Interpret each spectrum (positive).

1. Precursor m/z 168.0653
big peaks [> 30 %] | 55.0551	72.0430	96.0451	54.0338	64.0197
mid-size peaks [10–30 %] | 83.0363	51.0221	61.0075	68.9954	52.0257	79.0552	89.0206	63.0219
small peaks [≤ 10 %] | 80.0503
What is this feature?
Ion C8H10NO3+, likely [M+H]+ of C8H9NO3; structure open. (p = 0.90). Elutes at 92 s.
Ranked candidates for C8H9NO3 [M+H]+: 0.17 [C-]#[N+]C12C=CC(O)(C(C)O)C1O2; 0.83 not listed
Peak assignments: 51.0221 C4H3+; 54.0338 C3H4N+; 55.0551 C4H7+; 63.0219 C5H3+; 68.9954 C3HO2+; 72.0430 C3H6NO+; 79.0552 C6H7+; 80.0503 C5H6N+; 96.0451 C5H6NO+

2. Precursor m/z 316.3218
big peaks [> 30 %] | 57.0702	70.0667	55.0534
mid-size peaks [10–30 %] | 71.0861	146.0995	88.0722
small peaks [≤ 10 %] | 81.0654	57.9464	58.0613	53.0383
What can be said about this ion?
Composition C19H42NO2+; not identified further. (p = 0.96). Elutes at 135 s.
Peak assignments: 53.0383 C4H5+; 55.0534 C4H7+; 57.0702 C4H9+; 71.0861 C5H11+

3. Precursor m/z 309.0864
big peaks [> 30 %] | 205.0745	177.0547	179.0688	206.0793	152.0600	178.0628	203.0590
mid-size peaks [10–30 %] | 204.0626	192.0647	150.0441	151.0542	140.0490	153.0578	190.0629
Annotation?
Ion C17H13N2O4+, likely [M+H]+ of C17H12N2O4; structure open. (p = 0.94). Elutes at 93 s.
Ranked candidates for C17H12N2O4 [M+H]+: 0.36 Flazin, O=C(O)c1cc2c([nH]c3ccccc32)c(-c2ccc(CO)o2)n1; 0.04 O=C(O)C(=Cc1c[nH]c2ncccc12)c1ccc2c(c1)OCO2; 0.60 not listed
Peak assignments: 140.0490 C10H6N+; 151.0542 C12H7+; 177.0547 C10H9O3+; 178.0628 C13H8N+; 190.0629 C14H8N+; 205.0745 C14H9N2+

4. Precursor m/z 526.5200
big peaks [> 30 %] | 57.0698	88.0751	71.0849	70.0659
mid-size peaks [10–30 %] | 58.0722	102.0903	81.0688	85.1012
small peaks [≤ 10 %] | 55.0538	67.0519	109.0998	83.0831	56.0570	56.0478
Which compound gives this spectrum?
Composition C33H68NO3+; not identified further. (p = 0.96). Elutes at 160 s.
Peak assignments: 55.0538 C4H7+; 57.0698 C4H9+; 71.0849 C5H11+; 81.0688 C6H9+; 85.1012 C6H13+; 109.0998 C8H13+

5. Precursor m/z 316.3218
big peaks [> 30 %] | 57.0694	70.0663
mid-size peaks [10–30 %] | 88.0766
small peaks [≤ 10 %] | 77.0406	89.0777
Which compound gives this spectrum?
Composition C19H42NO2+; not identified further. Likely class: Fatty Acyls. (p = 1.00). Elutes at 134 s.
Peak assignments: 57.0694 C4H9+

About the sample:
Organism or sample type: Antarctic bacteria
Instrument: Agilent QTOF
Preparation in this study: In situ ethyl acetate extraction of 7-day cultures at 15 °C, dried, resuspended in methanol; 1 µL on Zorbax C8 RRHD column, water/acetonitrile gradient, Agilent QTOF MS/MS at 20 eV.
Medium: YES
Title: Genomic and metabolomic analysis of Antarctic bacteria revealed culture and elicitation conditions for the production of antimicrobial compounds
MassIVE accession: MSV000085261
